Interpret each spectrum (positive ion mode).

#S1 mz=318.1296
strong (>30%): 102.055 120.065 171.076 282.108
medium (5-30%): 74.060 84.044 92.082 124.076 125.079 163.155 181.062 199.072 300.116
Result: C12H20N3O7+; most likely C12H19N3O7 as [M+H]+. No structure assigned. Elutes at 6.4 min.
Peaks: 74.060 C3H8NO+ | 84.044 C4H6NO+ | 102.055 C4H8NO2+ | 120.065 C4H10NO3+ | 124.076 C7H10NO+ | 171.076 C7H11N2O3+ | 181.062 C8H9N2O3+ | 199.072 C8H11N2O4+ | 282.108 C12H16N3O5+ (2 H2O lost)

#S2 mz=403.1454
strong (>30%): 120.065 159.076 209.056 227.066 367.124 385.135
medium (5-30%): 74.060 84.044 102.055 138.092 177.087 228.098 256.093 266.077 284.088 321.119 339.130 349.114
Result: C15H23N4O9+; most likely C15H22N4O9 as [M+H]+. No structure assigned. Elutes at 6.4 min.
Peaks: 74.060 C3H8NO+ | 84.044 C4H6NO+ | 102.055 C4H8NO2+ | 120.065 C4H10NO3+ | 138.092 C8H12NO+ | 159.076 C6H11N2O3+ | 177.087 C6H13N2O4+ | 209.056 C9H9N2O4+ | 227.066 C9H11N2O5+ | 228.098 C9H14N3O4+ | 256.093 C10H14N3O5+ | 266.077 C11H12N3O5+ | 284.088 C11H14N3O6+ | 339.130 C14H19N4O6+ (CH2O2 + H2O lost) | 349.114 C15H17N4O6+ (3 H2O lost) | 367.124 C15H19N4O7+ (2 H2O lost) | 385.135 C15H21N4O8+ (H2O lost)

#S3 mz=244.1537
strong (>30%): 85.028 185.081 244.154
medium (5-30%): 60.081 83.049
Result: C12H22NO4, seen as [M]+: CAR 5:1. Double-bond position and branching are not determined. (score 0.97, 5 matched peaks). Elutes at 6.4 min.
Peaks: 60.081 C3H10N+ | 83.049 C5H7O+ | 85.028 C4H5O2+ | 185.081 C9H13O4+ (C3H9N lost) | 244.154 precursor

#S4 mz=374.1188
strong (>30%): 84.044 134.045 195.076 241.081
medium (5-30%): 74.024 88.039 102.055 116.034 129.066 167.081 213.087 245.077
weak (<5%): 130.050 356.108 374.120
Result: C14H20N3O9+; most likely C14H19N3O9 as [M+H]+. No structure assigned. Elutes at 6.4 min.
Structure candidates, most likely first: Glu-Glu-Asp, NC(CCC(=O)O)C(=O)NC(CCC(=O)O)C(=O)NC(CC(=O)O)C(=O)O as [M+H-H2O]+ 0.11 | O=C(O)CCC(NC(=O)C1CCC(=O)N1)C(=O)NC(CC(=O)O)C(=O)O as [M+H]+ (in silico) 0.10 | other 0.79
Peaks: 74.024 C2H4NO2+ | 84.044 C4H6NO+ | 88.039 C3H6NO2+ | 102.055 C4H8NO2+ | 116.034 C4H6NO3+ | 129.066 C5H9N2O2+ | 130.050 C5H8NO3+ | 134.045 C4H8NO4+ | 167.081 C8H11N2O2+ | 195.076 C9H11N2O3+ | 213.087 C9H13N2O4+ | 241.081 C10H13N2O5+ | 245.077 C9H13N2O6+ | 356.108 C14H18N3O8+ (H2O lost) | 374.120 precursor

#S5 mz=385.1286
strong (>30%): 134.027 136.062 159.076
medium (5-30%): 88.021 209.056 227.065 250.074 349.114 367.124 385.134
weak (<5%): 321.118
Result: Tentative: S-adenosylhomocysteine (C14H20N6O5S, [M+H]+), C(CSCC1OC(n2cnc3c(N)ncnc32)C(O)C1O)C(N)C(=O)O, or a close isomer. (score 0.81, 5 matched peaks). Elutes at 6.4 min.
Peaks: 88.021 C3H6NS+ | 134.027 C4H8NO2S+ | 136.062 C5H6N5+ | 250.074 C9H16NO5S+

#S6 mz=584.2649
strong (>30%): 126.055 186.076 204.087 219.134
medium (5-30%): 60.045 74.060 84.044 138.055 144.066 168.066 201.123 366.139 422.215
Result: C23H42N3O14+; most likely C23H41N3O14 as [M+H]+. No structure assigned. Elutes at 6.4 min.
Peaks: 60.045 C2H6NO+ | 74.060 C3H8NO+ | 84.044 C4H6NO+ | 126.055 C6H8NO2+ | 138.055 C7H8NO2+ | 144.066 C6H10NO3+ | 168.066 C8H10NO3+ | 186.076 C8H12NO4+ | 201.123 C9H17N2O3+ | 204.087 C8H14NO5+ | 219.134 C9H19N2O4+ | 366.139 C14H24NO10+

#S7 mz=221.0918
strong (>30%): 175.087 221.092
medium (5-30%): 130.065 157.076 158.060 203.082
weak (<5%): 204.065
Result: C11H13N2O3+; most likely C11H12N2O3 as [M+H]+. No structure assigned. Elutes at 6.4 min.
Structure candidates for C11H12N2O3 [M+H]+, most likely first: Oxindolylalanine, NC(CC1C(=O)Nc2ccccc21)C(=O)O 0.59 | O=C(O)C1CC2c3ccccc3NOC2N1 0.04 | 2-(3-amino-2-oxo-3,4-dihydro-1H-quinolin-4-yl)acetic acid, NC1C(=O)Nc2ccccc2C1CC(=O)O 0.04 | O=C(O)C1CC2(O)c3ccccc3NC2N1 0.03 | other 0.30
Peaks: 130.065 C9H8N+ (C2H5NO3 lost) | 157.076 C10H9N2+ (CH2O2 + H2O lost) | 158.060 C10H8NO+ (CH5NO2 lost) | 175.087 C10H11N2O+ (CH2O2 lost) | 203.082 C11H11N2O2+ (H2O lost) | 204.065 C11H10NO3+ (NH3 lost) | 221.092 precursor

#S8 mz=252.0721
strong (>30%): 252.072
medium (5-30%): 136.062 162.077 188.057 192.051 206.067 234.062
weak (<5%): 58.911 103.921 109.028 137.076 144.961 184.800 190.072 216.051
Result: C9H10N5O4+; most likely C9H9N5O4 as [M+H]+. No structure assigned. Elutes at 6.4 min.
Structure candidates for C9H9N5O4 [M+H]+, most likely first: 2-(9H-purin-6-ylamino)butanedioic acid, O=C(O)CC(Nc1ncnc2[nH]cnc12)C(=O)O 0.40 | other 0.60
Peaks: 109.028 C6H5O2+ | 136.062 C5H6N5+ | 162.077 C7H8N5+ (C2H2O4 lost) | 188.057 C8H6N5O+ (CH2O2 + H2O lost) | 190.072 C8H8N5O+ (CH2O3 lost) | 192.051 C7H6N5O2+ (C2H4O2 lost) | 206.067 C8H8N5O2+ (CH2O2 lost) | 216.051 C9H6N5O2+ (2 H2O lost) | 234.062 C9H8N5O3+ (H2O lost) | 252.072 precursor

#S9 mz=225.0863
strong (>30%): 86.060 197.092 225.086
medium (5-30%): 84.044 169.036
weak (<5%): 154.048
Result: Ion formula C10H13N2O4+; adduct and structure open. Elutes at 6.5 min.
Structure candidates, most likely first: O=C(O)CCC1NC(=O)C2CC(O)CN2C1=O as [M+H-H2O]+ (in silico) 0.18 | O=C1CC2C(=O)N3CC(O)CC3C(=O)N2C1 as [M+H]+ 0.05 | other 0.77
Peaks: 84.044 C4H6NO+ | 86.060 C4H8NO+ | 197.092 C9H13N2O3+ (CO lost) | 225.086 precursor

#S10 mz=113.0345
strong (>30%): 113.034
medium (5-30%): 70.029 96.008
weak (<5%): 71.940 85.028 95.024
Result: Level 2: Uracil | C4H4N2O2 | [M+H]+ | O=c1cc[nH]c(=O)[nH]1 Stereochemistry is not determined. Elutes at 6.5 min.
Peaks: 70.029 C3H4NO+ (HNCO lost) | 95.024 C4H3N2O+ (H2O lost) | 96.008 C4H2NO2+ (NH3 lost) | 113.034 precursor

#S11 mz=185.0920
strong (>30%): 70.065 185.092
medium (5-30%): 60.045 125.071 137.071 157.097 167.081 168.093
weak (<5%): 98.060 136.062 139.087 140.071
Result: Ion formula C8H13N2O3+; adduct and structure open. Elutes at 6.5 min.
Structure candidates for C8H12N2O3 [M+H]+, most likely first: O=C1NC(CO)C(=O)N2CCCC12 0.47 | other 0.53
Peaks: 60.045 C2H6NO+ | 70.065 C4H8N+ | 98.060 C5H8NO+ (C3H5NO2 lost) | 125.071 C6H9N2O+ (C2H4O2 lost) | 137.071 C7H9N2O+ (CH4O2 lost) | 139.087 C7H11N2O+ (CH2O2 lost) | 140.071 C7H10NO2+ (CH3NO lost) | 157.097 C7H13N2O2+ (CO lost) | 167.081 C8H11N2O2+ (H2O lost) | 185.092 precursor

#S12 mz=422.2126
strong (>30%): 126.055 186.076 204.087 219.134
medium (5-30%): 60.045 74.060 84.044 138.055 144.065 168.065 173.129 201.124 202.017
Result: C17H32N3O9+; most likely C17H31N3O9 as [M+H]+. No structure assigned. Elutes at 6.5 min.
Structure candidates for C17H31N3O9 [M+H]+, most likely first: CC(=O)NC1C(OC(C)C(N)C(=O)NC(C(=O)O)C(C)C)OC(CO)C(O)C1O (in silico) 0.17 | other 0.83
Peaks: 60.045 C2H6NO+ | 74.060 C3H8NO+ | 84.044 C4H6NO+ | 126.055 C6H8NO2+ | 138.055 C7H8NO2+ | 144.065 C6H10NO3+ | 168.065 C8H10NO3+ | 173.129 C8H17N2O2+ | 186.076 C8H12NO4+ | 201.124 C9H17N2O3+ | 204.087 C8H14NO5+ | 219.134 C9H19N2O4+

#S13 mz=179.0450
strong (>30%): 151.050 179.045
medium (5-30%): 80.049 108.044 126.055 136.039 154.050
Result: Ion formula C8H7N2O3+; adduct and structure open. Elutes at 6.5 min.
Peaks: 80.049 C5H6N+ (C3HNO3 lost) | 108.044 C6H6NO+ (C2HNO2 lost) | 136.039 C7H6NO2+ (HNCO lost) | 151.050 C7H7N2O2+ (CO lost) | 179.045 precursor

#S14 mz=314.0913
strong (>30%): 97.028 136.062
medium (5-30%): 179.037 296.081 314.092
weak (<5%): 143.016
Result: [M+H]+ of C11H15N5O4S. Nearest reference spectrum 5'-Deoxy-5'-(methylsulfinyl)adenosine, CS(=O)CC1OC(n2cnc3c(N)ncnc32)C(O)C1O; the fit is partial, so an isomer is as likely. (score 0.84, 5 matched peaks). Elutes at 6.5 min.
Peaks: 97.028 C5H5O2+ | 136.062 C5H6N5+ | 143.016 C6H7O2S+ | 314.092 precursor

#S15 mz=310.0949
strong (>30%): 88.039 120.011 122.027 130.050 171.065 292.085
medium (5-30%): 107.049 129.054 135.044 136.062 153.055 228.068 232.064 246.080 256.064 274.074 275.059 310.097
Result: C11H20NO7S+; most likely C11H19NO7S as [M+H]+. No structure assigned. Elutes at 6.5 min.
Peaks: 88.039 C3H6NO2+ | 107.049 C7H7O+ | 120.011 C3H6NO2S+ | 122.027 C3H8NO2S+ | 129.054 C6H9O3+ | 130.050 C5H8NO3+ | 135.044 C8H7O2+ | 153.055 C8H9O3+ | 171.065 C8H11O4+ | 228.068 C10H14NO3S+ (CH6O4 lost) | 232.064 C9H14NO4S+ (C2H6O3 lost) | 246.080 C10H16NO4S+ (CH2O2 + H2O lost) | 256.064 C11H14NO4S+ (3 H2O lost) | 274.074 C11H16NO5S+ (2 H2O lost) | 292.085 C11H18NO6S+ (H2O lost) | 310.097 precursor

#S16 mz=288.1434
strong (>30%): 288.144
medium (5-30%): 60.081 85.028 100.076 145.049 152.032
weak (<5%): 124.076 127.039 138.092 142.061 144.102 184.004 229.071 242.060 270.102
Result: Ion formula C13H22NO6+; adduct and structure open. Elutes at 6.5 min.
Peaks: 60.081 C3H10N+ | 85.028 C4H5O2+ | 100.076 C5H10NO+ | 124.076 C7H10NO+ | 127.039 C6H7O3+ | 138.092 C8H12NO+ | 144.102 C7H14NO2+ | 145.049 C6H9O4+ | 229.071 C10H13O6+ (C3H9N lost) | 288.144 precursor

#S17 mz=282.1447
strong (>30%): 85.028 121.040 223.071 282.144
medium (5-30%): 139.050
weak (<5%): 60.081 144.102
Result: Ion formula C13H20N3O4+; adduct and structure open. Elutes at 6.5 min.
Structure candidates for C13H20N3O4 [M]+, most likely first: C[N+](C)(C)CC(CC(=O)O)OC(=O)C=Cc1cnc[nH]1 (in silico) 0.13 | other 0.87
Peaks: 60.081 C3H10N+ | 85.028 C4H5O2+ | 121.040 C6H5N2O+ | 139.050 C6H7N2O2+ | 144.102 C7H14NO2+ | 223.071 C10H11N2O4+ (C3H9N lost) | 282.144 precursor

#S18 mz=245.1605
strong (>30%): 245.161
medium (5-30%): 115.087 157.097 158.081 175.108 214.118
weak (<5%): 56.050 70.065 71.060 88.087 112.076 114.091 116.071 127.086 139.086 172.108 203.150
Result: C10H21N4O3+; most likely C10H20N4O3 as [M+H]+. No structure assigned. Elutes at 6.5 min.
Structure candidates for C10H20N4O3 [M+H]+, most likely first: CN=C(NC)NCCCC(NC(C)=O)C(=O)O (in silico) 0.23 | other 0.77
Peaks: 56.050 C3H6N+ | 70.065 C4H8N+ | 71.060 C3H7N2+ | 88.087 C3H10N3+ | 112.076 C6H10NO+ | 114.091 C6H12NO+ | 115.087 C5H11N2O+ | 116.071 C5H10NO2+ | 127.086 C6H11N2O+ | 139.086 C7H11N2O+ | 157.097 C7H13N2O2+ (C3H8N2O lost) | 158.081 C7H12NO3+ (C3H9N3 lost) | 172.108 C7H14N3O2+ (C3H7NO lost) | 175.108 C7H15N2O3+ (C3H6N2 lost) | 203.150 C8H19N4O2+ (C2H2O lost) | 214.118 C9H16N3O3+ (CH5N lost) | 245.161 precursor

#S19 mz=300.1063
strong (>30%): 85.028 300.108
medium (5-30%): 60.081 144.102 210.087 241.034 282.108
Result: C13H18NO7+; most likely C13H17NO7 as [M+H]+. No structure assigned. Elutes at 6.5 min.
Structure candidates for C13H17NO7 [M+H]+, most likely first: C[N+](C)(C)CC(CC(=O)[O-])OC(=O)c1ccc(C(=O)O)o1 (in silico) 0.20 | other 0.80
Peaks: 60.081 C3H10N+ | 85.028 C4H5O2+ | 144.102 C7H14NO2+ | 241.034 C10H9O7+ (C3H9N lost) | 300.108 precursor

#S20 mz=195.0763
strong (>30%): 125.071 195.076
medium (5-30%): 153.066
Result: Ion formula C9H11N2O3+; adduct and structure open. Possibly formed in the source. Elutes at 6.5 min.
Peaks: 125.071 C6H9N2O+ (C3H2O2 lost) | 153.066 C7H9N2O2+ (C2H2O lost) | 195.076 precursor

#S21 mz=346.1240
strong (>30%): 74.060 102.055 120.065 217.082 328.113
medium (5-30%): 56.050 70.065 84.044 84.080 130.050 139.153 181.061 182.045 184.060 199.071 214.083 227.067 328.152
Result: Ion formula C13H20N3O8+; adduct and structure open. Elutes at 6.5 min.
Peaks: 56.050 C3H6N+ | 70.065 C4H8N+ | 74.060 C3H8NO+ | 84.044 C4H6NO+ | 84.080 C5H10N+ | 102.055 C4H8NO2+ | 120.065 C4H10NO3+ | 130.050 C5H8NO3+ | 181.061 C8H9N2O3+ | 182.045 C8H8NO4+ | 184.060 C8H10NO4+ | 199.071 C8H11N2O4+ | 214.083 C8H12N3O4+ | 217.082 C8H13N2O5+ | 227.067 C9H11N2O5+ | 328.113 C13H18N3O7+ (H2O lost)

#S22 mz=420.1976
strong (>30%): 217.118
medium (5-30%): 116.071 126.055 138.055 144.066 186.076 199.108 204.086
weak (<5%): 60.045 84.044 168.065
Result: C17H30N3O9+; most likely C17H29N3O9 as [M+H]+. No structure assigned. Class: Organooxygen compounds. Elutes at 6.5 min.
Structure candidates for C17H29N3O9 [M+H]+, most likely first: CC(=O)NC1C(OC(C)C(N)C(=O)N2CCCC2C(=O)O)OC(CO)C(O)C1O (in silico) 0.20 | other 0.80
Peaks: 60.045 C2H6NO+ | 84.044 C4H6NO+ | 116.071 C5H10NO2+ | 126.055 C6H8NO2+ | 138.055 C7H8NO2+ | 144.066 C6H10NO3+ | 168.065 C8H10NO3+ | 186.076 C8H12NO4+ | 199.108 C9H15N2O3+ | 204.086 C8H14NO5+ | 217.118 C9H17N2O4+

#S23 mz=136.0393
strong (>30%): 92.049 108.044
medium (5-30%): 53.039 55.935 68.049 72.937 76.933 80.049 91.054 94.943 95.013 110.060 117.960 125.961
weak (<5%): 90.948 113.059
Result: Ion formula C7H6NO2+; adduct and structure open. Elutes at 6.6 min.
Structure candidates for C7H5NO2 [M+H]+, most likely first: 1H-pyrano[3,2-b]pyrrol-5-one, O=c1ccc2[nH]ccc2o1 0.13 | 2H-pyrano[3,4-c]pyrrol-4-one, O=c1occc2c[nH]cc12 0.07 | O=c1ccc2c[nH]cc2o1 (in silico) 0.06 | 1H-pyrano[4,3-b]pyrrol-4-one, O=c1occc2[nH]ccc12 0.05 | other 0.69
Peaks: 53.039 C4H5+ (C3HNO2 lost) | 80.049 C5H6N+ (C2O2 lost) | 92.049 C6H6N+ (CO2 lost) | 95.013 C5H3O2+ (C2H3N lost) | 108.044 C6H6NO+ (CO lost)

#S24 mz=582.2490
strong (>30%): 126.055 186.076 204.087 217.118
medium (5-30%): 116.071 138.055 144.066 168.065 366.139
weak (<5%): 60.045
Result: C23H40N3O14+; most likely C23H39N3O14 as [M+H]+. No structure assigned. Elutes at 6.6 min.
Structure candidates for C23H39N3O14 [M+H]+, most likely first: CC(=O)NC1C(OC(C)C(N)C(=O)N2CCCC2C(=O)O)OC(CO)C(O)C1OC1OC(CO)C(O)C(O)C1O (in silico) 0.16 | other 0.84
Peaks: 60.045 C2H6NO+ | 116.071 C5H10NO2+ | 126.055 C6H8NO2+ | 138.055 C7H8NO2+ | 144.066 C6H10NO3+ | 168.065 C8H10NO3+ | 186.076 C8H12NO4+ | 204.087 C8H14NO5+ | 217.118 C9H17N2O4+ | 366.139 C14H24NO10+

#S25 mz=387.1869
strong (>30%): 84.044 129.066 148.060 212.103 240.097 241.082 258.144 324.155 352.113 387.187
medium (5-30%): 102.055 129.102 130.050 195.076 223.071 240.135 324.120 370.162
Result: Ion formula C16H27N4O7+; adduct and structure open. Elutes at 6.6 min.
Peaks: 84.044 C4H6NO+ | 102.055 C4H8NO2+ | 129.066 C5H9N2O2+ | 129.102 C6H13N2O+ | 130.050 C5H8NO3+ | 148.060 C5H10NO4+ | 195.076 C9H11N2O3+ | 212.103 C9H14N3O3+ | 223.071 C10H11N2O4+ | 240.097 C10H14N3O4+ | 240.135 C13H20O4+• | 241.082 C10H13N2O5+ | 258.144 C11H20N3O4+ | 324.120 C14H18N3O6+ (C2H9NO lost) | 324.155 C15H22N3O5+ (CH5NO2 lost) | 370.162 C16H24N3O7+ (NH3 lost) | 387.187 precursor

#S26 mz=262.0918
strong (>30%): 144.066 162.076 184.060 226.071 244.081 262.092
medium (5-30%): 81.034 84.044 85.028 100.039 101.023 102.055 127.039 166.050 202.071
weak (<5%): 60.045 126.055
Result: Ion formula C10H16NO7+; adduct and structure open. Elutes at 6.6 min.
Peaks: 60.045 C2H6NO+ | 81.034 C5H5O+ | 84.044 C4H6NO+ | 85.028 C4H5O2+ | 100.039 C4H6NO2+ | 101.023 C4H5O3+ | 102.055 C4H8NO2+ | 126.055 C6H8NO2+ | 127.039 C6H7O3+ | 144.066 C6H10NO3+ | 162.076 C6H12NO4+ | 166.050 C8H8NO3+ (C2H8O4 lost) | 184.060 C8H10NO4+ (C2H6O3 lost) | 202.071 C8H12NO5+ (C2H4O2 lost) | 226.071 C10H12NO5+ (2 H2O lost) | 244.081 C10H14NO6+ (H2O lost) | 262.092 precursor

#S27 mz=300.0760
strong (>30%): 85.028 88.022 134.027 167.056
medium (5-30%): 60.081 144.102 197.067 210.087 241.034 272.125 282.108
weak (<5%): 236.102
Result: Formula only (level 4): C10H13N5O4S, [M+H]+. Elutes at 6.6 min.
Peaks: 60.081 C3H10N+ | 85.028 C4H5O2+ | 88.022 C3H6NS+ | 134.027 C4H8NO2S+ | 144.102 C7H14NO2+ | 167.056 C6H7N4O2+ | 197.067 C7H9N4O3+ | 210.087 C9H12N3O3+ (CH2N2OS lost)

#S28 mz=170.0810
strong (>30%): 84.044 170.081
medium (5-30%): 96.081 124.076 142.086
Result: Ion formula C8H12NO3+; adduct and structure open. Elutes at 6.6 min.
Peaks: 84.044 C4H6NO+ (C4H6O2 lost) | 96.081 C6H10N+ (C2H2O3 lost) | 124.076 C7H10NO+ (CH2O2 lost) | 142.086 C7H12NO2+ (CO lost) | 170.081 precursor

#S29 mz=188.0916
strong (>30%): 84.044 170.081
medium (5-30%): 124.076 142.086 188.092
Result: Ion formula C8H14NO4+; adduct and structure open. Possibly formed in the source. Elutes at 6.6 min.
Peaks: 84.044 C4H6NO+ | 124.076 C7H10NO+ (CH2O2 + H2O lost) | 142.086 C7H12NO2+ (CH2O2 lost) | 170.081 C8H12NO3+ (H2O lost) | 188.092 precursor

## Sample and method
Organism: Homo sapiens
Preparation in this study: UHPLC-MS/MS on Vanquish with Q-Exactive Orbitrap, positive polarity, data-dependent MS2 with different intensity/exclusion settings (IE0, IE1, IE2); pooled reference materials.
Sample metadata: material: meconium; method: LC-MS/MS positive, data-dependent MS2 setting IE0
Project: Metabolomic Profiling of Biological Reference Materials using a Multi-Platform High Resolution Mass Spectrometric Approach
